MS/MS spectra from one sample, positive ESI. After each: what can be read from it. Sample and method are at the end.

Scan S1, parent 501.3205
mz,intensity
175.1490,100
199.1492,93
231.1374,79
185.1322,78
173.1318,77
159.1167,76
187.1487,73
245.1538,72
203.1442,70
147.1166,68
Ion formula C30H45O6+; adduct and structure open. Likely class: Prenol lipids. (p = 1.00). Elutes at 177 s.
Fragment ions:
- 245.1538: C16H21O2+
- 231.1374: C15H19O2+
- 203.1442: C14H19O+
- 199.1492: C15H19+
- 187.1487: C14H19+
- 185.1322: C14H17+
- 175.1490: C13H19+
- 173.1318: C13H17+
- 159.1167: C12H15+
- 147.1166: C11H15+

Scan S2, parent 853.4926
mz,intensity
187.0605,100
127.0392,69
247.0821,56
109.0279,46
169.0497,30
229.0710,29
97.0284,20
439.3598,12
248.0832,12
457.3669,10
Likely formula C45H72O15 ([M+H]+, ion C45H73O15+). (p = 0.90). Elutes at 182 s.
Fragment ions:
- 457.3669: C30H49O3+
- 439.3598: C30H47O2+
- 247.0821: C10H15O7+
- 229.0710: C10H13O6+
- 187.0605: C8H11O5+
- 169.0497: C8H9O4+
- 127.0392: C6H7O3+
- 109.0279: C6H5O2+
- 97.0284: C5H5O2+

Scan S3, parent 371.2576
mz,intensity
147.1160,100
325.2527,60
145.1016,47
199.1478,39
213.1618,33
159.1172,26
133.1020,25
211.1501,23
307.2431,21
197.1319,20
Ion formula C24H35O3+; adduct and structure open. Likely class: Steroids and steroid derivatives. (p = 1.00). Elutes at 183 s.
Fragment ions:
- 325.2527: C23H33O+ loss of CH2O2
- 307.2431: C23H31+ loss of CH2O2 + H2O
- 199.1478: C15H19+ loss of C9H16O3
- 197.1319: C15H17+ loss of C9H18O3
- 159.1172: C12H15+
- 147.1160: C11H15+
- 145.1016: C11H13+
- 133.1020: C10H13+

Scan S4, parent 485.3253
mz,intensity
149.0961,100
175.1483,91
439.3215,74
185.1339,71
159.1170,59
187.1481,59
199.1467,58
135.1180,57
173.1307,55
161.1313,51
Ion formula C30H45O5+; adduct and structure open. Likely class: Prenol lipids. (p = 1.00). Elutes at 191 s.
Fragment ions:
- 439.3215: C29H43O3+ loss of CH2O2
- 199.1467: C15H19+
- 187.1481: C14H19+
- 175.1483: C13H19+
- 161.1313: C12H17+
- 159.1170: C12H15+
- 149.0961: C10H13O+
- 135.1180: C10H15+

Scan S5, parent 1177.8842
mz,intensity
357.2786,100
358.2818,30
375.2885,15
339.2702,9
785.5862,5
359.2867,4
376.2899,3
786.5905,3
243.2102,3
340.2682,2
No annotation. Elutes at 195 s.

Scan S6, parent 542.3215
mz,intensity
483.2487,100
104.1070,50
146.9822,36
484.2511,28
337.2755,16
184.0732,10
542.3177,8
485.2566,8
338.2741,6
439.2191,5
Likely formula C26H50NO7P ([M+Na]+, ion C26H50NNaO7P+). (p = 0.98). Elutes at 205 s.
Fragment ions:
- 542.3177: precursor
- 483.2487: C23H41NaO7P+ loss of C3H9N
- 439.2191: C21H37NaO6P+ loss of C5H13NO
- 337.2755: C21H37O3+
- 146.9822: C2H5NaO4P+
- 104.1070: C5H14NO+

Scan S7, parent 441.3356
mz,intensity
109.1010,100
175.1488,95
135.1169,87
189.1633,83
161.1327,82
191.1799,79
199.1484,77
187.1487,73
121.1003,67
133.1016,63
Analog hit: Obeticholic acid | CCC1C(O)C2C3CCC(C(C)CCC(=O)O)C3(C)CCC2C2(C)CCC(O)CC12 | [M+H-2H2O]+ | delta +56.0262 | +C3H4O. Ion formula C29H45O3+. The scaffold is a hypothesis. Elutes at 207 s.
Fragment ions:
- 191.1799: C14H23+
- 189.1633: C14H21+
- 187.1487: C14H19+
- 175.1488: C13H19+
- 161.1327: C12H17+
- 135.1169: C10H15+
- 133.1016: C10H13+
- 121.1003: C9H13+
- 109.1010: C8H13+

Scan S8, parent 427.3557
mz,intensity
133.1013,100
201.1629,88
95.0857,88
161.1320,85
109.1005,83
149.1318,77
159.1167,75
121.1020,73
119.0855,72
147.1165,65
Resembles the [M+H]+ spectrum of 3-Hydroxy-11-ursen-28,13-olide (CC1CCC23CCC4(C)C5(C)CCC6C(C)(C)C(O)CCC6(C)C5C=CC4(OC2=O)C3C1C, m/z 455.3520); the precursor differs by -CO. Formula C29H46O2, [M+H]+. The link is tentative. Elutes at 211 s.
Fragment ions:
- 201.1629: C15H21+
- 161.1320: C12H17+
- 159.1167: C12H15+
- 149.1318: C11H17+
- 147.1165: C11H15+
- 133.1013: C10H13+
- 121.1020: C9H13+
- 119.0855: C9H11+
- 109.1005: C8H13+
- 95.0857: C7H11+

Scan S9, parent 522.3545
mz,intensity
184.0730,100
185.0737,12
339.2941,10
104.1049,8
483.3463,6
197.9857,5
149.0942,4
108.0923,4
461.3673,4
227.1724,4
Ion formula C26H53NO7P+; adduct and structure open. Likely class: Glycerophospholipids. (p = 0.98). Elutes at 225 s.
Fragment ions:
- 483.3463: C24H52O7P+ loss of C2HN
- 184.0730: C5H15NO4P+

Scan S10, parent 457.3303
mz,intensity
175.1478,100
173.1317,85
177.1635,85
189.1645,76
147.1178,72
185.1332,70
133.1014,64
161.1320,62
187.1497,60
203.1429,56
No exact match. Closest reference: Platanic acid, CC(=O)C1CCC2(C(=O)O)CCC3(C)C(CCC4C5(C)CCC(O)C(C)(C)C5CCC43C)C12 ([M+H]+ 459.3469), shifted by -2.0157 (-H2). That gives C29H44O4 ([M+H]+). Most simply two fewer hydrogens (one more ring or double bond), position undetermined. The link is tentative. Elutes at 229 s.
Fragment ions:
- 203.1429: C14H19O+
- 189.1645: C14H21+
- 185.1332: C14H17+
- 177.1635: C13H21+
- 175.1478: C13H19+
- 173.1317: C13H17+
- 161.1320: C12H17+
- 147.1178: C11H15+
- 133.1014: C10H13+

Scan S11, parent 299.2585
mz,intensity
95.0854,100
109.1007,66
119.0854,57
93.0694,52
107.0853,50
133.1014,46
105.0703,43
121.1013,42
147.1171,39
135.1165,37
Ion formula C18H35O3+; adduct and structure open. (p = 1.00). Elutes at 234 s.
Fragment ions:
- 147.1171: C11H15+ loss of C7H20O3
- 135.1165: C10H15+ loss of C8H20O3
- 133.1014: C10H13+ loss of C8H22O3
- 121.1013: C9H13+ loss of C9H22O3
- 119.0854: C9H11+ loss of C9H24O3
- 109.1007: C8H13+ loss of C10H22O3
- 107.0853: C8H11+ loss of C10H24O3
- 105.0703: C8H9+ loss of C10H26O3
- 95.0854: C7H11+
- 93.0694: C7H9+

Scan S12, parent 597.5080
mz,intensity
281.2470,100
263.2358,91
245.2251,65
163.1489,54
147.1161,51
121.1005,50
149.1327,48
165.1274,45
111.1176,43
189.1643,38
Ion formula C36H69O6+; adduct and structure open. Likely class: Fatty Acyls. (p = 0.99). Elutes at 235 s.
Fragment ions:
- 281.2470: C18H33O2+
- 263.2358: C18H31O+
- 245.2251: C18H29+
- 189.1643: C14H21+
- 165.1274: C11H17O+
- 163.1489: C12H19+
- 149.1327: C11H17+
- 147.1161: C11H15+
- 121.1005: C9H13+
- 111.1176: C8H15+

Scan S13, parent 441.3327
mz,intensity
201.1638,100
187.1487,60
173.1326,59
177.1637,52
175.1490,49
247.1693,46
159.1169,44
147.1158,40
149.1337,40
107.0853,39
Ion formula C29H45O3+; adduct and structure open. (p = 1.00). Elutes at 243 s.
Fragment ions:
- 247.1693: C16H23O2+ loss of C13H22O
- 201.1638: C15H21+
- 187.1487: C14H19+
- 177.1637: C13H21+
- 175.1490: C13H19+
- 173.1326: C13H17+
- 159.1169: C12H15+
- 147.1158: C11H15+
- 107.0853: C8H11+

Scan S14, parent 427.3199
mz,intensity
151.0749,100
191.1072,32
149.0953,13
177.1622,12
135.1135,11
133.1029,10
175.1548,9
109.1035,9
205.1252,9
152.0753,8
Ion formula C28H43O3+; adduct and structure open. (p = 0.91). Elutes at 265 s.
Fragment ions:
- 191.1072: C12H15O2+
- 151.0749: C9H11O2+
- 149.0953: C10H13O+
Candidates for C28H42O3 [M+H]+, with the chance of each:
- 13'-Hydroxy-gamma-tocotrienol, CC(=CCCC(C)=CCCC(C)=CCCC1(C)CCc2cc(O)c(C)c(C)c2O1)CO (0.14)
- CC(C)=CCCC(C)=CCCC(C)=CCCC(C)(O)C=Cc1cc(O)c(C)c(C)c1O (0.03)
- not listed (0.83)

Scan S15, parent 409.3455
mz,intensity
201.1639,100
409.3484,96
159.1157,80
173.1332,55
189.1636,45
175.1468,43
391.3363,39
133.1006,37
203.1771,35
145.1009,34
Ion formula C29H45O+; adduct and structure open. (p = 0.99). Elutes at 275 s.
Fragment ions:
- 409.3484: precursor
- 391.3363: C29H43+ loss of H2O
- 201.1639: C15H21+
- 189.1636: C14H21+
- 175.1468: C13H19+
- 173.1332: C13H17+
- 159.1157: C12H15+
- 145.1009: C11H13+
- 133.1006: C10H13+

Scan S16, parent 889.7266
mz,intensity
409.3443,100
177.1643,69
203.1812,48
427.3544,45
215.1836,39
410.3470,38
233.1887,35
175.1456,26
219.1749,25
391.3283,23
Ion formula C58H97O6+; adduct and structure open. (p = 0.98). Elutes at 278 s.
Fragment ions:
- 427.3544: C29H47O2+
- 409.3443: C29H45O+
- 233.1887: C16H25O+
- 219.1749: C15H23O+
- 177.1643: C13H21+

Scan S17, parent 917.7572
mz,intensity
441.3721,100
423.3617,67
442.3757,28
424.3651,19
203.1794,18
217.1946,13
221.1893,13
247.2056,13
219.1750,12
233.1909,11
Ion formula C60H101O6+; adduct and structure open. Likely class: Prenol lipids. (p = 0.97). Elutes at 281 s.
Fragment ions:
- 441.3721: C30H49O2+
- 423.3617: C30H47O+
- 247.2056: C17H27O+
- 233.1909: C16H25O+
- 221.1893: C15H25O+
- 219.1750: C15H23O+
- 217.1946: C16H25+
- 203.1794: C15H23+

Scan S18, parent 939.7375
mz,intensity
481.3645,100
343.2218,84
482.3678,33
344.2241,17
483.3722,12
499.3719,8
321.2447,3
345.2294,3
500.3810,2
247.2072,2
Ion formula C60H100NaO6+; adduct and structure open. Another ion of the same compound would help confirm this. (p = 0.94). Elutes at 283 s.
Fragment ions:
- 499.3719: C30H52NaO4+
- 343.2218: C20H32NaO3+

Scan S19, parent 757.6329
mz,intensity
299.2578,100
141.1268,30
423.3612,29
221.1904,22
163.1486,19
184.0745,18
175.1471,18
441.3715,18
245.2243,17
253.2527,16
Ion formula C48H85O6+; adduct and structure open. (p = 0.92). Elutes at 283 s.
Fragment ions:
- 441.3715: C30H49O2+
- 423.3612: C30H47O+
- 299.2578: C18H35O3+
- 253.2527: C17H33O+
- 221.1904: C15H25O+
- 175.1471: C13H19+
- 163.1486: C12H19+
- 141.1268: C9H17O+

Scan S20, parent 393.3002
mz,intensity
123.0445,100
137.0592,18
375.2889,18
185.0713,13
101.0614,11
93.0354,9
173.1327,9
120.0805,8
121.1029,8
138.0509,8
Ion formula C24H41O4+; adduct and structure open. (p = 0.95). Elutes at 286 s.
Fragment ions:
- 375.2889: C24H39O3+ loss of H2O
- 173.1327: C13H17+
- 137.0592: C8H9O2+
- 123.0445: C7H7O2+

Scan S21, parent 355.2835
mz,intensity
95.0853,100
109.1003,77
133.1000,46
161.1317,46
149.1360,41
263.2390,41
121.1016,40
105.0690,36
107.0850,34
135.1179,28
Likely formula C21H38O4 ([M+H]+, ion C21H39O4+). (p = 0.96). Elutes at 292 s.
Fragment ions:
- 161.1317: C12H17+ loss of C9H22O4
- 135.1179: C10H15+
- 133.1000: C10H13+
- 121.1016: C9H13+
- 109.1003: C8H13+
- 107.0850: C8H11+
- 105.0690: C8H9+
- 95.0853: C7H11+

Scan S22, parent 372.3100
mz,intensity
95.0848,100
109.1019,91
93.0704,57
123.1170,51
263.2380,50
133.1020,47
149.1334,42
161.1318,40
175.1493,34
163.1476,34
Tentative: MG 18:2 (C21H38O4, [M+NH4]+). The chain is known only by its carbons and double bonds. Belongs to monoacylglycerol. Elutes at 301 s.
Fragment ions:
- 263.2380: C18H31O+ loss of C3H11NO3
- 175.1493: C13H19+ loss of C8H23NO4
- 163.1476: C12H19+
- 161.1318: C12H17+
- 149.1334: C11H17+
- 133.1020: C10H13+
- 123.1170: C9H15+
- 109.1019: C8H13+
- 95.0848: C7H11+
- 93.0704: C7H9+

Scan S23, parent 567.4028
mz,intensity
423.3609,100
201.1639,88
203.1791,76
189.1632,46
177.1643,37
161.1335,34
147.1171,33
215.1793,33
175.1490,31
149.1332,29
Ion formula C36H55O5+; adduct and structure open. Likely class: Prenol lipids. (p = 1.00). Elutes at 317 s.
Fragment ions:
- 423.3609: C30H47O+ loss of C6H8O4
- 215.1793: C16H23+
- 203.1791: C15H23+
- 201.1639: C15H21+
- 189.1632: C14H21+
- 177.1643: C13H21+
- 175.1490: C13H19+
- 161.1335: C12H17+
- 149.1332: C11H17+
- 147.1171: C11H15+

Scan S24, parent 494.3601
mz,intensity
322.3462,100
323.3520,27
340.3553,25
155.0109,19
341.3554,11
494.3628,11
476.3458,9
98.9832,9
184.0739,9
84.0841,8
Level 3: C25H52NO6P | [M+H]+ | LPE O-20:1 or isomer. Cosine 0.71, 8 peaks. Elutes at 321 s.
Fragment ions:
- 494.3628: precursor
- 340.3553: C22H46NO+ loss of C3H7O5P
- 322.3462: C22H44N+ loss of C3H9O6P
- 155.0109: C3H8O5P+

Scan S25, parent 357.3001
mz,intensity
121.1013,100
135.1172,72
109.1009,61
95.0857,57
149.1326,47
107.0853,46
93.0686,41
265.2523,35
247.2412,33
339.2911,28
C21H40O4, [M+H]+: MG 18:1 or an isomer (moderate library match). The chain is known only by its carbons and double bonds. Elutes at 330 s.
Fragment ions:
- 339.2911: C21H39O3+ loss of H2O
- 265.2523: C18H33O+ loss of C3H8O3
- 247.2412: C18H31+ loss of C3H10O4
- 149.1326: C11H17+
- 135.1172: C10H15+
- 121.1013: C9H13+
- 109.1009: C8H13+
- 107.0853: C8H11+
- 95.0857: C7H11+

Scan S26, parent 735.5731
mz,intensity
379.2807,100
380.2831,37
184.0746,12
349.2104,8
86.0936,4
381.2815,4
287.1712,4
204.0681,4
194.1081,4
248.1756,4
Ion formula C42H80NaO8+; adduct and structure open. (p = 0.95). Elutes at 332 s.
Fragment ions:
- 381.2815: C26H37O2+
- 379.2807: C21H40NaO4+

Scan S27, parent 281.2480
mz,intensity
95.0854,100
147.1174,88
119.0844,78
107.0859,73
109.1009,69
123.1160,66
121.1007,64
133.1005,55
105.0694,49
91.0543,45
Level 3: C18H32O2 | [M+H]+ | FA 18:2 or isomer. The chain is known only by its carbons and double bonds. Compound class: fatty acid. Elutes at 336 s.
Fragment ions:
- 147.1174: C11H15+ loss of C7H18O2
- 133.1005: C10H13+ loss of C8H20O2
- 123.1160: C9H15+ loss of C9H18O2
- 121.1007: C9H13+ loss of C9H20O2
- 119.0844: C9H11+ loss of C9H22O2
- 109.1009: C8H13+ loss of C10H20O2
- 107.0859: C8H11+ loss of C10H22O2
- 105.0694: C8H9+ loss of C10H24O2
- 95.0854: C7H11+ loss of C11H22O2
- 91.0543: C7H7+ loss of C11H26O2

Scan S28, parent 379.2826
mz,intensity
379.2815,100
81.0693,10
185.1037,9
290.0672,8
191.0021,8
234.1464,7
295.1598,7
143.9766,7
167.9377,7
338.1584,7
No annotation. Elutes at 338 s.

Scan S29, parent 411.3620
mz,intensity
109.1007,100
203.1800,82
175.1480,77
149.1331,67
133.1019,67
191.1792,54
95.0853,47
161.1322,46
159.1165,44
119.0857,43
Likely formula C29H46O ([M+H]+, ion C29H47O+). Likely class: Prenol lipids. (p = 0.83). Elutes at 343 s.
Fragment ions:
- 203.1800: C15H23+
- 191.1792: C14H23+
- 175.1480: C13H19+
- 161.1322: C12H17+
- 159.1165: C12H15+
- 149.1331: C11H17+
- 133.1019: C10H13+
- 119.0857: C9H11+
- 109.1007: C8H13+
- 95.0853: C7H11+
Candidates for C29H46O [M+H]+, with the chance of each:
- CC1(C)CCC2CCC3(C)C(=CCC4C5(C)CCC(=O)C(C)(C)C5CCC43C)C2C1 (0.29)
- CC1CCC2(C)CCC3(C)C(=CCC4C5(C)CCC(=O)C(C)C5CCC43C)C2C1C (0.03)
- not listed (0.68)

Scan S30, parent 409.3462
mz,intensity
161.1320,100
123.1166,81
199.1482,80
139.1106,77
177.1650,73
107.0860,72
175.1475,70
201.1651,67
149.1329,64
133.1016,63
Ion formula C29H45O+; adduct and structure open. (p = 0.97). Elutes at 354 s.
Fragment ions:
- 201.1651: C15H21+
- 199.1482: C15H19+
- 177.1650: C13H21+
- 175.1475: C13H19+
- 161.1320: C12H17+
- 149.1329: C11H17+
- 139.1106: C9H15O+
- 133.1016: C10H13+
- 123.1166: C9H15+
- 107.0860: C8H11+

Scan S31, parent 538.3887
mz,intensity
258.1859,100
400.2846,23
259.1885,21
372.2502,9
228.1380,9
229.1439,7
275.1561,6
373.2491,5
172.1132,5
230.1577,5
Unassigned. Elutes at 399 s.

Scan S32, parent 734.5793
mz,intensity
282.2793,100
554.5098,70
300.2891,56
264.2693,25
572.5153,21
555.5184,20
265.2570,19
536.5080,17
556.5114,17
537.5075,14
Likely formula C40H79NO10 ([M+H]+, ion C40H80NO10+). (p = 0.94). Elutes at 421 s.
Fragment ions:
- 572.5153: C38H68O3+•
- 554.5098: C38H66O2+•
- 300.2891: C18H38NO2+
- 282.2793: C18H36NO+
- 264.2693: C18H34N+

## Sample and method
Sample origin: Mus musculus
Mass spectrometer: impact
Study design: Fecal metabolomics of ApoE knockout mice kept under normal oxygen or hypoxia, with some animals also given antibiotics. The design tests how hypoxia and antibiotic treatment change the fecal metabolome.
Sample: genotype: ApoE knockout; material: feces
Project: ApoE-Knockout Mice Hypoxia Antibiotics
